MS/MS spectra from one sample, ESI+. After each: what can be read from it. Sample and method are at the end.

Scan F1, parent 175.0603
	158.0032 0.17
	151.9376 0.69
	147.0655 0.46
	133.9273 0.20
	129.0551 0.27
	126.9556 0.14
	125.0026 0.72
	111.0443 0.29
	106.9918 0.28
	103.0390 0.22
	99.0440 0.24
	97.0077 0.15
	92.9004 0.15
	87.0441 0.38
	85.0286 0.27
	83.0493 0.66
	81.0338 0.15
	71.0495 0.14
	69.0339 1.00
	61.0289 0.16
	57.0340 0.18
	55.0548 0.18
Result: Composition C7H11O5+; not identified further. It comes off at 1.4 min.
Structure candidates, most likely first: 29% O=COC1COC2C(O)COC12 as [M+H]+; 6% O=COC(CO)C1OCC(O)C1O as [M+H-H2O]+; 3% [2-(3,4-dihydroxyoxolan-2-yl)-2-hydroxyethyl] formate, O=COCC(O)C1OCC(O)C1O as [M+H-H2O]+; 62% none of these

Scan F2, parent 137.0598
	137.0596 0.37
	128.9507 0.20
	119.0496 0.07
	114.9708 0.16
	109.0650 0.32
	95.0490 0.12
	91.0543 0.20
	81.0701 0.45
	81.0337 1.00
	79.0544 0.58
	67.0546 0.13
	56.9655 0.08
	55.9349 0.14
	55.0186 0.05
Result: Composition C8H9O2+; not identified further. It comes off at 0.9 min.

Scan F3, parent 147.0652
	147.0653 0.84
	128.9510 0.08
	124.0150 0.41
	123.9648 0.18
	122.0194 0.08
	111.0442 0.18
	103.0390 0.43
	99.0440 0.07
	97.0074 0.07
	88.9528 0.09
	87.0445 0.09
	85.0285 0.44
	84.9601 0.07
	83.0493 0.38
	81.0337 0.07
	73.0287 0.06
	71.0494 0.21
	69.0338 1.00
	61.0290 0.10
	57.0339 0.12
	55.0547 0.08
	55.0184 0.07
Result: Composition C6H11O4+; not identified further. It comes off at 0.1 min.

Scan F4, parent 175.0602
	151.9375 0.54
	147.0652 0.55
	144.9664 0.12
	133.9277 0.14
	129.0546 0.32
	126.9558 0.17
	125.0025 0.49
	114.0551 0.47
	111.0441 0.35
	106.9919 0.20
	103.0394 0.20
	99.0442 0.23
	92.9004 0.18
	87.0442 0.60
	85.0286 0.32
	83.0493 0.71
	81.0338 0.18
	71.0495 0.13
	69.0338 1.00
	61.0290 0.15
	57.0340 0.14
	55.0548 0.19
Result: Composition C7H11O5+; not identified further. It comes off at 0.6 min.
Structure candidates, most likely first: 29% O=COC1COC2C(O)COC12 as [M+H]+; 6% O=COC(CO)C1OCC(O)C1O as [M+H-H2O]+; 3% [2-(3,4-dihydroxyoxolan-2-yl)-2-hydroxyethyl] formate, O=COCC(O)C1OCC(O)C1O as [M+H-H2O]+; 62% none of these

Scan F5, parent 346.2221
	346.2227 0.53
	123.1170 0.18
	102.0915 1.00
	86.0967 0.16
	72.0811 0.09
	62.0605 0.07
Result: Ion C17H32NO6+, likely [M+H]+ of C17H31NO6; structure open. It comes off at 1.2 min.
Structure candidates for C17H31NO6 [M+H]+, most likely first: 16% CC1(C)CC(OC(=O)CCC(=O)OCCO)CC(C)(C)N1CCO (in silico); 5% CC1(C)CC(OCCOC(=O)CCC(=O)O)CC(C)(C)N1CCO (in silico); 79% none of these

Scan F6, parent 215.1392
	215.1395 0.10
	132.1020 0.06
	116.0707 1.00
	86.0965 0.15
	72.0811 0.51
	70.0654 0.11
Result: Putatively Valylproline (C10H18N2O3, [M+H]+): NC(C(=O)N1CCCC1C(=O)O)C(C)C. It comes off at 0.6 min.

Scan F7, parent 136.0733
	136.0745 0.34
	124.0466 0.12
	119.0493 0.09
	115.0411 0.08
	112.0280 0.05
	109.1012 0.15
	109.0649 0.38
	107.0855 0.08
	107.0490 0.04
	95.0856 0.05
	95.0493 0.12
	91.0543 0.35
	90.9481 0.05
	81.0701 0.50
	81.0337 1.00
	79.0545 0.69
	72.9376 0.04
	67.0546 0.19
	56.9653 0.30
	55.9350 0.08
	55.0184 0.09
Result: Composition C6H11NNaO+; not identified further. Another ion of the same compound would help confirm this. It comes off at 1.1 min.

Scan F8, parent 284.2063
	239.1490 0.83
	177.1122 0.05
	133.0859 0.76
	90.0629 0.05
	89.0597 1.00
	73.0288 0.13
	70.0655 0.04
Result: Ion C12H30NO6+, likely [M+NH4]+ of C12H26O6; structure open. Class: Organooxygen compounds. It comes off at 0.8 min.
Structure candidates for C12H26O6 [M+NH4]+, most likely first: 54% 3,6,9,12,15-Pentaoxaheptadecan-1-ol, CCOCCOCCOCCOCCOCCO; 46% none of these

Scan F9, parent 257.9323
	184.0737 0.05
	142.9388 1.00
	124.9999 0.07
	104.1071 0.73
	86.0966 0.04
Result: No annotation. It comes off at 0.2 min.

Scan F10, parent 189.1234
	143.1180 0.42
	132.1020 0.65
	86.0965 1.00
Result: Ion C8H17N2O3+, likely [M+H]+ of C8H16N2O3; structure open. Class: Carboxylic acids and derivatives. It comes off at 0.7 min.
Structure candidates for C8H16N2O3 [M+H]+, most likely first: 15% Gly-Ile, CCC(C)C(NC(=O)CN)C(=O)O; 12% Gly-Leu, CC(C)CC(NC(=O)CN)C(=O)O; 73% none of these

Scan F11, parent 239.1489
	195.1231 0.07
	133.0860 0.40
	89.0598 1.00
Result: Composition C10H23O6+; not identified further. Class: Organooxygen compounds. May be an in-source fragment. It comes off at 0.8 min.

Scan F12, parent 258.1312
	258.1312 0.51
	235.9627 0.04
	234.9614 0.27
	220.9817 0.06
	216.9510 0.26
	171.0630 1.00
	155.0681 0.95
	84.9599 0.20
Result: No confident match or formula. It comes off at 0.3 min.

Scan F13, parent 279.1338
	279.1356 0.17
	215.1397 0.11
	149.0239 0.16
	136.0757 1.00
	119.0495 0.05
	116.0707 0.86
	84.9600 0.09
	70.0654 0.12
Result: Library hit: tyrosyl-proline; C14H18N2O4; [M+H]+; NC(Cc1ccc(O)cc1)C(=O)N1CCCC1C(=O)O. It comes off at 0.7 min.

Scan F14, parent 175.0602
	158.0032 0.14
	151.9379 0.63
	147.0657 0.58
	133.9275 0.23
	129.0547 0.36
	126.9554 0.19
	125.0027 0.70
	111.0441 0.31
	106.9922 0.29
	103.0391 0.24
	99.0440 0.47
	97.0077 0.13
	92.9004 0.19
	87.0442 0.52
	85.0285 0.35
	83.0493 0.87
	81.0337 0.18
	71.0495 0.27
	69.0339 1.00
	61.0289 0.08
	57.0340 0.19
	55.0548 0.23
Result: Composition C7H11O5+; not identified further. It comes off at 1.2 min.
Structure candidates, most likely first: 29% O=COC1COC2C(O)COC12 as [M+H]+; 6% O=COC(CO)C1OCC(O)C1O as [M+H-H2O]+; 3% [2-(3,4-dihydroxyoxolan-2-yl)-2-hydroxyethyl] formate, O=COCC(O)C1OCC(O)C1O as [M+H-H2O]+; 62% none of these

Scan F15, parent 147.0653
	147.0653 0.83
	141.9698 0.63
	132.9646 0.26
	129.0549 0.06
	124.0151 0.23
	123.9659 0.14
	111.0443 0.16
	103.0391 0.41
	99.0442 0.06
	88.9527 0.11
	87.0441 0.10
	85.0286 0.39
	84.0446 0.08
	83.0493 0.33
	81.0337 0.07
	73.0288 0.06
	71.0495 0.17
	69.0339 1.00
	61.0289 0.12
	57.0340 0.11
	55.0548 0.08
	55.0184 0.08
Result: Composition C6H11O4+; not identified further. It comes off at 0.2 min.

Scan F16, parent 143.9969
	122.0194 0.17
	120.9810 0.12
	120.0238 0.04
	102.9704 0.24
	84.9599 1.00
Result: Not annotated. It comes off at 1.2 min.

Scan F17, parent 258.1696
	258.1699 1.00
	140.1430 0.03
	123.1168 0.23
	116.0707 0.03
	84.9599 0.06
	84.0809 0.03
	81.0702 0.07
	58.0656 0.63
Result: Ion C13H24NO4+, likely [M+H]+ of C13H23NO4; structure open. It comes off at 0.8 min.
Structure candidates for C13H23NO4 [M+H]+, most likely first: 39% 4-oxo-4-(2,2,6,6-tetramethylpiperidin-4-yl)oxybutanoic acid, CC1(C)CC(OC(=O)CCC(=O)O)CC(C)(C)N1; 7% COC(=O)CC(=O)OC1CC(C)(C)NC(C)(C)C1; 54% none of these

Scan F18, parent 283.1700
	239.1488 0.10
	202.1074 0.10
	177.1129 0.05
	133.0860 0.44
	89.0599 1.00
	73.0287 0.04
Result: Unassigned. It comes off at 1.3 min.

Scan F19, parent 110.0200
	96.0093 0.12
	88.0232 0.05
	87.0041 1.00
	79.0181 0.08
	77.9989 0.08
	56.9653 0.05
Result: Unknown. It comes off at 0.9 min.

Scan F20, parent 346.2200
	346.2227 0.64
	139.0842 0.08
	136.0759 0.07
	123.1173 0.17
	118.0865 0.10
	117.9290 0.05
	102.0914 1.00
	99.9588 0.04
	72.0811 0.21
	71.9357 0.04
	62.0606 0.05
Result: Ion C17H32NO6+, likely [M+H]+ of C17H31NO6; structure open. It comes off at 0.9 min.
Structure candidates for C17H31NO6 [M+H]+, most likely first: 16% CC1(C)CC(OC(=O)CCC(=O)OCCO)CC(C)(C)N1CCO (in silico); 5% CC1(C)CC(OCCOC(=O)CCC(=O)O)CC(C)(C)N1CCO (in silico); 79% none of these

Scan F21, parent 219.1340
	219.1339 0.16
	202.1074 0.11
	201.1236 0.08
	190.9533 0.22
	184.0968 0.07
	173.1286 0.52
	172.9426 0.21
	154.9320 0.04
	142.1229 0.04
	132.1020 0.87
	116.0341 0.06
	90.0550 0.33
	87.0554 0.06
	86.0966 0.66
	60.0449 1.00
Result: Tentative: Serylleucine (C9H18N2O4, [M+H]+), CC(C)CC(NC(=O)C(N)CO)C(=O)O, or a close isomer. Belongs to Organic acids and derivatives / Carboxylic acids and derivatives. It comes off at 0.5 min.

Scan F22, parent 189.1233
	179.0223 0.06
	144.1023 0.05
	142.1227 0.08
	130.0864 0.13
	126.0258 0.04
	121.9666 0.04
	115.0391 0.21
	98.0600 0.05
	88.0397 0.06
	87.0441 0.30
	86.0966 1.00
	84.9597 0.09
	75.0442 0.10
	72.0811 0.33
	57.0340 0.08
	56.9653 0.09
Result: Ion C8H17N2O3+, likely [M+H]+ of C8H16N2O3; structure open. Class: Carboxylic acids and derivatives. It comes off at 0.5 min.

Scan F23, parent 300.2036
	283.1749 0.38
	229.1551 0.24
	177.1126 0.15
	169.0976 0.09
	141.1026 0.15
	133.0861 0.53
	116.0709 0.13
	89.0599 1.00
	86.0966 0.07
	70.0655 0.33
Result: Composition C12H30NO7+; not identified further. Class: Organooxygen compounds. It comes off at 1.3 min.

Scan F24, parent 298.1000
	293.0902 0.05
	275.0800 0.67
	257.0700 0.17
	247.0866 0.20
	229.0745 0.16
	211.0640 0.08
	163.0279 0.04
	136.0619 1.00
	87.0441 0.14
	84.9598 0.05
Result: Unassigned. It comes off at 1.0 min.

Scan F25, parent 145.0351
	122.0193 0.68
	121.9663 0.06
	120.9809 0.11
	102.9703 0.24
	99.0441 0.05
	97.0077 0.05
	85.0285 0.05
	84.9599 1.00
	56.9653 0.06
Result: Unknown. It comes off at 1.0 min.

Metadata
Source given for the study: environmental samples
MS platform: Q Exactive
Preparation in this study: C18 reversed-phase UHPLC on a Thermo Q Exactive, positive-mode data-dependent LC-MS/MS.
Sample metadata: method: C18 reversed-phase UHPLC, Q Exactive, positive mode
Title: EMP 500 Metabolomics
Keywords: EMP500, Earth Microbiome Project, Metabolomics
